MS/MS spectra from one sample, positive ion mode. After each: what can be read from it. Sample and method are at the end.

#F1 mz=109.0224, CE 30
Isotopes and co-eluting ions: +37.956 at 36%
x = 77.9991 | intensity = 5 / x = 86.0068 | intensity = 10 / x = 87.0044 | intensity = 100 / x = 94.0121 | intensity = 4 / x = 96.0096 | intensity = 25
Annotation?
Not annotated. RT 639 s.

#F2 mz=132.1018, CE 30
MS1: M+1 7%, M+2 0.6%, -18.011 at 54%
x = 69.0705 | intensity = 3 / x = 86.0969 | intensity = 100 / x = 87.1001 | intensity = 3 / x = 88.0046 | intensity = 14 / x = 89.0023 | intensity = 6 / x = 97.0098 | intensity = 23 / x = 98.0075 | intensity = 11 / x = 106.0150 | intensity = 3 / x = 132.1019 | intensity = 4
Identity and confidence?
Likely formula C6H13NO2 ([M+H]+, ion C6H14NO2+). Confidence 0.99. RT 643 s.
Assigned peaks: 86.0969 C5H12N+ loss of CH2O2; 132.1019 C6H14NO2+ precursor
Candidates for C6H13NO2 [M+H]+, with the chance of each: Leucine, CC(C)CC(N)C(=O)O, p=0.13; Isoleucine, CCC(C)C(N)C(=O)O, p=0.06; Norleucine, CCCCC(N)C(=O)O, p=0.04; none of these, p=0.77

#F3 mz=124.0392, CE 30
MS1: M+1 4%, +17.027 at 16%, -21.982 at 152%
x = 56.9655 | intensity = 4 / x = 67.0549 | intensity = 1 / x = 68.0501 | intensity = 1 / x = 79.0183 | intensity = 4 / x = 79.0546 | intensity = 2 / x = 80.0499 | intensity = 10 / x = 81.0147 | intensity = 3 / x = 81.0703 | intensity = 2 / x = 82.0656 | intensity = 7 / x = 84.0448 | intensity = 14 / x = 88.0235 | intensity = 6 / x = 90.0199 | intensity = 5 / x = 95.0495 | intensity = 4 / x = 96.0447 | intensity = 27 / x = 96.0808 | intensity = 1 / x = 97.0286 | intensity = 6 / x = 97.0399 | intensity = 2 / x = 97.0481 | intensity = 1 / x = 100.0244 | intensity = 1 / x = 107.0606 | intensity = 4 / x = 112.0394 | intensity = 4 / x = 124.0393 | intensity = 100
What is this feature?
Composition C6H6NO2+; not identified further. Confidence 1.00. RT 646 s.
Assigned peaks: 68.0501 C4H6N+ loss of C2O2; 79.0183 C5H3O+ loss of CH3NO; 80.0499 C5H6N+ loss of CO2; 96.0447 C5H6NO+ loss of CO; 97.0286 C5H5O2+ loss of HCN; 124.0393 C6H6NO2+ precursor
Candidates for C6H5NO2 [M+H]+, with the chance of each: nicotinic acid, O=C(O)c1cccnc1, p=0.30; none of these, p=0.70

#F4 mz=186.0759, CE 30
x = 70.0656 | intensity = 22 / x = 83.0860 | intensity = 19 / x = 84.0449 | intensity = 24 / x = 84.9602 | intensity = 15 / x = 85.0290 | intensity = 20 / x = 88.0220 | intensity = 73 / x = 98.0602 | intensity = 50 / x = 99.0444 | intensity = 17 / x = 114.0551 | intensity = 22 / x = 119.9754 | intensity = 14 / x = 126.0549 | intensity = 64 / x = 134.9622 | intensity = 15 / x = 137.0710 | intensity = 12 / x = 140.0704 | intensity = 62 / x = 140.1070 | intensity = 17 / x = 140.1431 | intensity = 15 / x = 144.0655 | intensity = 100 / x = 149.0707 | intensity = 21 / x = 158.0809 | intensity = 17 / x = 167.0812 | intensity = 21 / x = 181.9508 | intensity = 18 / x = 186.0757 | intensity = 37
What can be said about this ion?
Composition C8H12NO4+; not identified further. Confidence 0.99. RT 647 s.
Assigned peaks: 70.0656 C4H8N+ loss of C4H4O4; 83.0860 C6H11+ loss of C2HNO4; 84.0449 C4H6NO+ loss of C4H6O3; 85.0290 C4H5O2+ loss of C4H7NO2; 98.0602 C5H8NO+ loss of C3H4O3; 99.0444 C5H7O2+ loss of C3H5NO2; 114.0551 C5H8NO2+ loss of C3H4O2; 126.0549 C6H8NO2+ loss of C2H4O2; 140.0704 C7H10NO2+ loss of CH2O2; 144.0655 C6H10NO3+ loss of C2H2O; 158.0809 C7H12NO3+ loss of CO; 186.0757 C8H12NO4+ precursor

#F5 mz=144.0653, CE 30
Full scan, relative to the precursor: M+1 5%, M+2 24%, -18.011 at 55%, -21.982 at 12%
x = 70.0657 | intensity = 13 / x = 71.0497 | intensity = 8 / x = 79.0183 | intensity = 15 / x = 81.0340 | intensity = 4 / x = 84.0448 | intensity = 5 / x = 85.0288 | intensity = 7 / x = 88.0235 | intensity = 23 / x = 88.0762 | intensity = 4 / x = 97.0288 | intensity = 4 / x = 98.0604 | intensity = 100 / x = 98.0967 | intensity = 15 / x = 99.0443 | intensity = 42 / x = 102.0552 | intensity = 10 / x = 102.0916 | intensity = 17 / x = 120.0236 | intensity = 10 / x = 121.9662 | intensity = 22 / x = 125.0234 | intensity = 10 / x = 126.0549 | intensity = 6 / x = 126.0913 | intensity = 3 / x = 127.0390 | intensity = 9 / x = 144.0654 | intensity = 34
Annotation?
Composition C6H10NO3+; not identified further. Confidence 0.98. RT 648 s.
Assigned peaks: 70.0657 C4H8N+ loss of C2H2O3; 71.0497 C4H7O+ loss of C2H3NO2; 79.0183 C5H3O+ loss of CH7NO2; 84.0448 C4H6NO+ loss of C2H4O2; 85.0288 C4H5O2+ loss of C2H5NO; 97.0288 C5H5O2+ loss of CH5NO; 98.0604 C5H8NO+ loss of CH2O2; 99.0443 C5H7O2+ loss of CH3NO; 102.0552 C4H8NO2+ loss of C2H2O; 126.0549 C6H8NO2+ loss of H2O; 127.0390 C6H7O3+ loss of NH3; 144.0654 C6H10NO3+ precursor

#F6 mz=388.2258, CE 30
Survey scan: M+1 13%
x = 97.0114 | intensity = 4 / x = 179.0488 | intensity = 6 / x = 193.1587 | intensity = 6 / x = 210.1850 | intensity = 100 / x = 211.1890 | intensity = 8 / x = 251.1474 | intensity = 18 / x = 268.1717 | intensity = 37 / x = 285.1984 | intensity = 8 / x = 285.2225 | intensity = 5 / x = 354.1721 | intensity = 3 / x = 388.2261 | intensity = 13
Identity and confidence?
No confident match or formula. RT 649 s.

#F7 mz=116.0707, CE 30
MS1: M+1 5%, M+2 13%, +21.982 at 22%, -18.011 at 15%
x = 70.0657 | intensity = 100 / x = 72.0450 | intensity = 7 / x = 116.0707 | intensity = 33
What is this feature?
Composition C5H10NO2+; not identified further. Confidence 1.00. RT 649 s.
Assigned peaks: 70.0657 C4H8N+ loss of CH2O2; 72.0450 C3H6NO+ loss of C2H4O; 116.0707 C5H10NO2+ precursor

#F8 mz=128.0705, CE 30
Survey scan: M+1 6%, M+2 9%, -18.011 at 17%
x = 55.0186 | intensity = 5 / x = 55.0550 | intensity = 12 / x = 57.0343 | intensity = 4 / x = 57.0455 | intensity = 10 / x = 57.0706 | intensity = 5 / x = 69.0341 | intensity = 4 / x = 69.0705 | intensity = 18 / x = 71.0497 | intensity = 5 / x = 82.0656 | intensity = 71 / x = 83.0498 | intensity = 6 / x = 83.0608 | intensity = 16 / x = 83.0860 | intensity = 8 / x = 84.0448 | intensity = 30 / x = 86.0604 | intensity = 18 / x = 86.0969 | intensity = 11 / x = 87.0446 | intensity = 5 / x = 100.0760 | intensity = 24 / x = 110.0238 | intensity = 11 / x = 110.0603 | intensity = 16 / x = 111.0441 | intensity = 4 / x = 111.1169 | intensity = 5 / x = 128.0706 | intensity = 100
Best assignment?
Composition C6H10NO2+; not identified further. Confidence 1.00. RT 649 s.
Assigned peaks: 55.0186 C3H3O+ loss of C3H7NO; 55.0550 C4H7+ loss of C2H3NO2; 57.0343 C3H5O+ loss of C3H5NO; 57.0706 C4H9+ loss of C2HNO2; 69.0341 C4H5O+ loss of C2H5NO; 69.0705 C5H9+ loss of CHNO2; 71.0497 C4H7O+ loss of C2H3NO; 82.0656 C5H8N+ loss of CH2O2; 83.0498 C5H7O+ loss of CH3NO; 84.0448 C4H6NO+ loss of C2H4O; 86.0604 C4H8NO+ loss of C2H2O; 87.0446 C4H7O2+ loss of C2H3N; 100.0760 C5H10NO+ loss of CO; 110.0603 C6H8NO+ loss of H2O; 111.0441 C6H7O2+ loss of NH3; 128.0706 C6H10NO2+ precursor

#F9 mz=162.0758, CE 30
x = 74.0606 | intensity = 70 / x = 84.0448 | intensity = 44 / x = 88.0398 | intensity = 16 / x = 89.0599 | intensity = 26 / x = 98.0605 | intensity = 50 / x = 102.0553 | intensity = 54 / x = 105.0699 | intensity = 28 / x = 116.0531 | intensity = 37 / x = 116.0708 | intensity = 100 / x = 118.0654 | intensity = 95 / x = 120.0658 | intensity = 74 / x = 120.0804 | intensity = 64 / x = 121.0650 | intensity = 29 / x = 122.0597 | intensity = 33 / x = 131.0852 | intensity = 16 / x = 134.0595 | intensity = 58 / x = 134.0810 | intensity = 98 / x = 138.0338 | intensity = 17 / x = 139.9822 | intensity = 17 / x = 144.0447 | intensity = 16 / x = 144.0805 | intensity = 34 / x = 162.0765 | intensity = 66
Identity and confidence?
Likely formula C6H11NO4 ([M+H]+, ion C6H12NO4+). Confidence 0.93. RT 652 s.
Assigned peaks: 74.0606 C3H8NO+ loss of C3H4O3; 84.0448 C4H6NO+ loss of C2H6O3; 88.0398 C3H6NO2+ loss of C3H6O2; 89.0599 C4H9O2+ loss of C2H3NO2; 98.0605 C5H8NO+ loss of CH2O2 + H2O; 102.0553 C4H8NO2+ loss of C2H4O2; 116.0708 C5H10NO2+ loss of CH2O2; 120.0658 C4H10NO3+ loss of C2H2O; 134.0810 C5H12NO3+ loss of CO; 162.0765 C6H12NO4+ precursor

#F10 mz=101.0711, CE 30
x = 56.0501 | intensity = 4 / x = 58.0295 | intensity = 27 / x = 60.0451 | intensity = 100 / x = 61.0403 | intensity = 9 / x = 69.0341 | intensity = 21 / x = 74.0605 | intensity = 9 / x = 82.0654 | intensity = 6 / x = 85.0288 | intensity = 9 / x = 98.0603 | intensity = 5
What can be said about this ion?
Composition C4H9N2O+; not identified further. Confidence 0.99. RT 655 s.
Assigned peaks: 56.0501 C3H6N+ loss of CH3NO; 58.0295 C2H4NO+ loss of C2H5N; 60.0451 C2H6NO+ loss of C2H3N; 74.0605 C3H8NO+ loss of HCN

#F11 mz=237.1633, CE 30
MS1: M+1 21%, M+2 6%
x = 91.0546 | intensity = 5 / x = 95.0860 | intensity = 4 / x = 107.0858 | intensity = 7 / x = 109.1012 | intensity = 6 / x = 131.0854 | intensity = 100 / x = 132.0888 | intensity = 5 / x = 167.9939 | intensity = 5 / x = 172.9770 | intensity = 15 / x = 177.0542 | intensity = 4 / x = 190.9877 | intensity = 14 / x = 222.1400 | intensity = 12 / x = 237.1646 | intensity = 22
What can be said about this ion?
Composition C18H21+; not identified further. Confidence 0.99. RT 656 s.
Assigned peaks: 91.0546 C7H7+ loss of C11H14; 107.0858 C8H11+ loss of C10H10; 109.1012 C8H13+ loss of C10H8; 131.0854 C10H11+ loss of C8H10; 222.1400 C17H18+•; 237.1646 C18H21+ precursor
Candidates, with the chance of each: 1,1-bis(3,5-dimethylphenyl)ethanol, Cc1cc(C)cc(C(C)(O)c2cc(C)cc(C)c2)c1 as [M+H-H2O]+, p=0.08; 4-[1-(3,4-dimethylphenyl)ethenyl]-1,2-dimethylbenzene, C=C(c1ccc(C)c(C)c1)c1ccc(C)c(C)c1 as [M+H]+, p=0.05; 1-[1-(3,5-dimethylphenyl)ethenyl]-3,5-dimethylbenzene, C=C(c1cc(C)cc(C)c1)c1cc(C)cc(C)c1 as [M+H]+, p=0.04; 1,1-bis(2,5-dimethylphenyl)ethanol, Cc1ccc(C)c(C(C)(O)c2cc(C)ccc2C)c1 as [M+H-H2O]+, p=0.03; none of these, p=0.80

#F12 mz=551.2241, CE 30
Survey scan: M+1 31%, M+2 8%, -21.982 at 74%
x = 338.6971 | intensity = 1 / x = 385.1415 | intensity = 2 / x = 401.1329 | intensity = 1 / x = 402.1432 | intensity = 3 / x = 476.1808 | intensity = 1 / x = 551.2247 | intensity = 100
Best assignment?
Unknown. RT 659 s.

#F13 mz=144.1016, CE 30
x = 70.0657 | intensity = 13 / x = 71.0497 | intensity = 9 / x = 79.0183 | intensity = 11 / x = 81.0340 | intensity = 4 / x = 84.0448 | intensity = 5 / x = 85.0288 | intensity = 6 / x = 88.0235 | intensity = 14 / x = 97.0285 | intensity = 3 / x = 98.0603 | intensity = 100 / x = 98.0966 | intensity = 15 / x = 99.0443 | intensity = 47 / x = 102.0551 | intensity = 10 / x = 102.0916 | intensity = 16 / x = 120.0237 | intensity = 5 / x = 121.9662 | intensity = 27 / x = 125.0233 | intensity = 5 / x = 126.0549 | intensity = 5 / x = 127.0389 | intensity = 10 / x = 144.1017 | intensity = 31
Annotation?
Composition C7H14NO2+; not identified further. Confidence 0.99. RT 660 s.
Assigned peaks: 70.0657 C4H8N+ loss of C3H6O2; 71.0497 C4H7O+ loss of C3H7NO; 79.0183 C5H3O+ loss of C2H11NO; 84.0448 C4H6NO+ loss of C3H8O; 85.0288 C4H5O2+ loss of C3H9N; 98.0603 C5H8NO+ loss of C2H6O; 98.0966 C6H12N+ loss of CH2O2; 99.0443 C5H7O2+ loss of C2H7N; 102.0551 C4H8NO2+ loss of C3H6; 102.0916 C5H12NO+ loss of C2H2O; 144.1017 C7H14NO2+ precursor

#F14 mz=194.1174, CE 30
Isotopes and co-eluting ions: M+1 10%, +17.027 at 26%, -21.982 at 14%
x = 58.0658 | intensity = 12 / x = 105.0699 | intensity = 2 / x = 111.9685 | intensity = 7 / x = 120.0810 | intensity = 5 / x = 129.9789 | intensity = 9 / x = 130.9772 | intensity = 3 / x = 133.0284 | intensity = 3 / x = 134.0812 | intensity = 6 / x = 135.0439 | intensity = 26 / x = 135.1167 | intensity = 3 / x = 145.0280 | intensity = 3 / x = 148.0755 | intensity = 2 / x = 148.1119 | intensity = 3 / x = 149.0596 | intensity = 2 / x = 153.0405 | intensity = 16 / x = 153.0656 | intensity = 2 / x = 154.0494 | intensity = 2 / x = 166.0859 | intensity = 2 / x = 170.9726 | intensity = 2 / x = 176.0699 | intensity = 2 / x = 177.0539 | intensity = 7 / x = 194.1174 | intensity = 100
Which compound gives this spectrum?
Composition C11H16NO2+; not identified further. Confidence 0.98. RT 661 s.
Assigned peaks: 58.0658 C3H8N+ loss of C8H8O2; 105.0699 C8H9+ loss of C3H7NO2; 120.0810 C8H10N+ loss of C3H6O2; 135.0439 C8H7O2+ loss of C3H9N; 135.1167 C10H15+ loss of CHNO2; 148.0755 C9H10NO+ loss of C2H6O; 148.1119 C10H14N+ loss of CH2O2; 149.0596 C9H9O2+ loss of C2H7N; 166.0859 C9H12NO2+ loss of C2H4; 194.1174 C11H16NO2+ precursor

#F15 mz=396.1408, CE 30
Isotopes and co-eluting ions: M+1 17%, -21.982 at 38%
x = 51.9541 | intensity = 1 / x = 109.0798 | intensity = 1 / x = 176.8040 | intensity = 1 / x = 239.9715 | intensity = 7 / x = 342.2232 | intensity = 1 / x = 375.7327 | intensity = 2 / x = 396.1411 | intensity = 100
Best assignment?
No annotation. RT 664 s.

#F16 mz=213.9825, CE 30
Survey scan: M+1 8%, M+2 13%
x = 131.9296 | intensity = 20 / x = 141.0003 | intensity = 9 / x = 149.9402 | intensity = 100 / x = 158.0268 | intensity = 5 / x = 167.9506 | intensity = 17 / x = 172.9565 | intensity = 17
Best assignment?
Unknown. RT 664 s.

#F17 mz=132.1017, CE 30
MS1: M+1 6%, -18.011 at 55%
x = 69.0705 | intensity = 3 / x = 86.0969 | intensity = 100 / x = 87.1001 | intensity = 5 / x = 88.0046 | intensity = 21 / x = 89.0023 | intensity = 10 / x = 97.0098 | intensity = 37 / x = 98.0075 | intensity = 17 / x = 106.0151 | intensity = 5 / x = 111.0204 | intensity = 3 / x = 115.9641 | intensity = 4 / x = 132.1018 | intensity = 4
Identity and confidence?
Likely formula C6H13NO2 ([M+H]+, ion C6H14NO2+). Likely class: Carboxylic acids and derivatives. Confidence 0.98. RT 667 s.
Assigned peaks: 86.0969 C5H12N+ loss of CH2O2; 132.1018 C6H14NO2+ precursor
Candidates for C6H13NO2 [M+H]+, with the chance of each: Leucine, CC(C)CC(N)C(=O)O, p=0.13; Isoleucine, CCC(C)C(N)C(=O)O, p=0.06; Norleucine, CCCCC(N)C(=O)O, p=0.04; none of these, p=0.77

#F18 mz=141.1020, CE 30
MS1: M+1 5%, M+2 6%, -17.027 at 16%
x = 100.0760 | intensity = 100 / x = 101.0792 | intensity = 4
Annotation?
Composition C7H13N2O+; not identified further. Confidence 1.00. RT 668 s.
Assigned peaks: 100.0760 C5H10NO+ loss of C2H3N

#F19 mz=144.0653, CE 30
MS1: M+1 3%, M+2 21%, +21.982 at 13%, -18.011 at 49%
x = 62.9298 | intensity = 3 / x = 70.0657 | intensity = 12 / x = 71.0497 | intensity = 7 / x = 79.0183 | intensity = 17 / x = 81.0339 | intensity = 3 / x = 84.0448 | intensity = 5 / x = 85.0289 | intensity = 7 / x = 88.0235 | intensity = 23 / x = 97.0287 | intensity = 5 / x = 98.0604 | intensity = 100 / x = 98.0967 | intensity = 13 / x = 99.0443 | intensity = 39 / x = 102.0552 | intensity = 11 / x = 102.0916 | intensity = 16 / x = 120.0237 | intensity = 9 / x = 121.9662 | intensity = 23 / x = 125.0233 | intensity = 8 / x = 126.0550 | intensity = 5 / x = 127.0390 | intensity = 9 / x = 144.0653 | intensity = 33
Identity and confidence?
Composition C6H10NO3+; not identified further. Confidence 0.98. RT 671 s.
Assigned peaks: 70.0657 C4H8N+ loss of C2H2O3; 71.0497 C4H7O+ loss of C2H3NO2; 79.0183 C5H3O+ loss of CH7NO2; 84.0448 C4H6NO+ loss of C2H4O2; 85.0289 C4H5O2+ loss of C2H5NO; 97.0287 C5H5O2+ loss of CH5NO; 98.0604 C5H8NO+ loss of CH2O2; 99.0443 C5H7O2+ loss of CH3NO; 102.0552 C4H8NO2+ loss of C2H2O; 126.0550 C6H8NO2+ loss of H2O; 127.0390 C6H7O3+ loss of NH3; 144.0653 C6H10NO3+ precursor

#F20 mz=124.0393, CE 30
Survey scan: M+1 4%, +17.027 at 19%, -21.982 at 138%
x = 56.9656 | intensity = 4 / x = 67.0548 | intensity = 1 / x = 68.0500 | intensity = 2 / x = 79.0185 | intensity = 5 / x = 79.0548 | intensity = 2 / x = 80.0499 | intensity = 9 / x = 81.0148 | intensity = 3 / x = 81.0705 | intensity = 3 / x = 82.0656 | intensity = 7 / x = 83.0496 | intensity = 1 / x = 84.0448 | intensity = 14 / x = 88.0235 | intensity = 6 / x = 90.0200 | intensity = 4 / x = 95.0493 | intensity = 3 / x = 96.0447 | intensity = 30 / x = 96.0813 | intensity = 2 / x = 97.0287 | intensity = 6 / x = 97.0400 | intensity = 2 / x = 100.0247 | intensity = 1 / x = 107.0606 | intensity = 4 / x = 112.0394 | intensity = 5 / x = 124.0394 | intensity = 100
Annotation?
Composition C6H6NO2+; not identified further. Confidence 1.00. RT 672 s.
Assigned peaks: 68.0500 C4H6N+ loss of C2O2; 79.0185 C5H3O+ loss of CH3NO; 80.0499 C5H6N+ loss of CO2; 96.0447 C5H6NO+ loss of CO; 97.0287 C5H5O2+ loss of HCN; 124.0394 C6H6NO2+ precursor
Candidates for C6H5NO2 [M+H]+, with the chance of each: nicotinic acid, O=C(O)c1cccnc1, p=0.30; none of these, p=0.70

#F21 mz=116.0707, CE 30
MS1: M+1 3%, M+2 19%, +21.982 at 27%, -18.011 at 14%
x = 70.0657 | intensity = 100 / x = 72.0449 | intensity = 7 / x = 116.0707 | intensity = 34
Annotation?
Composition C5H10NO2+; not identified further. Confidence 1.00. RT 673 s.
Assigned peaks: 70.0657 C4H8N+ loss of CH2O2; 72.0449 C3H6NO+ loss of C2H4O; 116.0707 C5H10NO2+ precursor

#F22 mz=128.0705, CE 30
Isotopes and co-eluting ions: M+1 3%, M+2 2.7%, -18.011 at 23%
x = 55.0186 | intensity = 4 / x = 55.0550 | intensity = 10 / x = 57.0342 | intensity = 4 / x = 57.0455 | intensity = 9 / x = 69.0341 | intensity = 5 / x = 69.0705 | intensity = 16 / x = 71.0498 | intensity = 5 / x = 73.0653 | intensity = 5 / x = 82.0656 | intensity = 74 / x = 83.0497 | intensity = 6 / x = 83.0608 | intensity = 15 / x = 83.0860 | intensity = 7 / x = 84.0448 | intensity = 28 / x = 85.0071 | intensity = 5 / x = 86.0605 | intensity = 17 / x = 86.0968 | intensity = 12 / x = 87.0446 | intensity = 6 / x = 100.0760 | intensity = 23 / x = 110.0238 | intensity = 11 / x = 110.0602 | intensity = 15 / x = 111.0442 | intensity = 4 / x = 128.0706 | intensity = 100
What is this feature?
Composition C6H10NO2+; not identified further. Confidence 1.00. RT 674 s.
Assigned peaks: 55.0186 C3H3O+ loss of C3H7NO; 55.0550 C4H7+ loss of C2H3NO2; 57.0342 C3H5O+ loss of C3H5NO; 69.0341 C4H5O+ loss of C2H5NO; 69.0705 C5H9+ loss of CHNO2; 71.0498 C4H7O+ loss of C2H3NO; 73.0653 C4H9O+ loss of C2HNO; 82.0656 C5H8N+ loss of CH2O2; 83.0497 C5H7O+ loss of CH3NO; 84.0448 C4H6NO+ loss of C2H4O; 86.0605 C4H8NO+ loss of C2H2O; 87.0446 C4H7O2+ loss of C2H3N; 100.0760 C5H10NO+ loss of CO; 110.0602 C6H8NO+ loss of H2O; 111.0442 C6H7O2+ loss of NH3; 128.0706 C6H10NO2+ precursor

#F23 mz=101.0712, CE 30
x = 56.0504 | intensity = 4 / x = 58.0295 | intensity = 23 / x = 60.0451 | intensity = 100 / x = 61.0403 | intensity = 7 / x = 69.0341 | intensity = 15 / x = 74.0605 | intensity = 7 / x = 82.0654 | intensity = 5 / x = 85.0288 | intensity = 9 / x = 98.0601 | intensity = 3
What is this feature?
Composition C4H9N2O+; not identified further. Confidence 0.99. RT 680 s.
Assigned peaks: 56.0504 C3H6N+ loss of CH3NO; 58.0295 C2H4NO+ loss of C2H5N; 60.0451 C2H6NO+ loss of C2H3N; 74.0605 C3H8NO+ loss of HCN

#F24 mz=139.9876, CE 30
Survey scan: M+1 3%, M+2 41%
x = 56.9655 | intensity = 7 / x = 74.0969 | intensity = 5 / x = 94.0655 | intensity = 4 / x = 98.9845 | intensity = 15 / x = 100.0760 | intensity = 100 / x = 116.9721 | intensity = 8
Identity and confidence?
No annotation. RT 680 s.

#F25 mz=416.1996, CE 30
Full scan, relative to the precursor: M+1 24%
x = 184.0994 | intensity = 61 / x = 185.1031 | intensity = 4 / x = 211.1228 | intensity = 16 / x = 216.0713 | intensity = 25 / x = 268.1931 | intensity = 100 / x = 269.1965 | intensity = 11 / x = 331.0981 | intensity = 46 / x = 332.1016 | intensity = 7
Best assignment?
No annotation. RT 681 s.

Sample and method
Species: Mus musculus
Acquired on: Thermo Q Exactive Orbitrap
Sample metadata: strain: C57BL/6; material: kidney; time: day 21 after surgery; treatment: unilateral ischemia-reperfusion (UIR); method: positive mode
Dataset: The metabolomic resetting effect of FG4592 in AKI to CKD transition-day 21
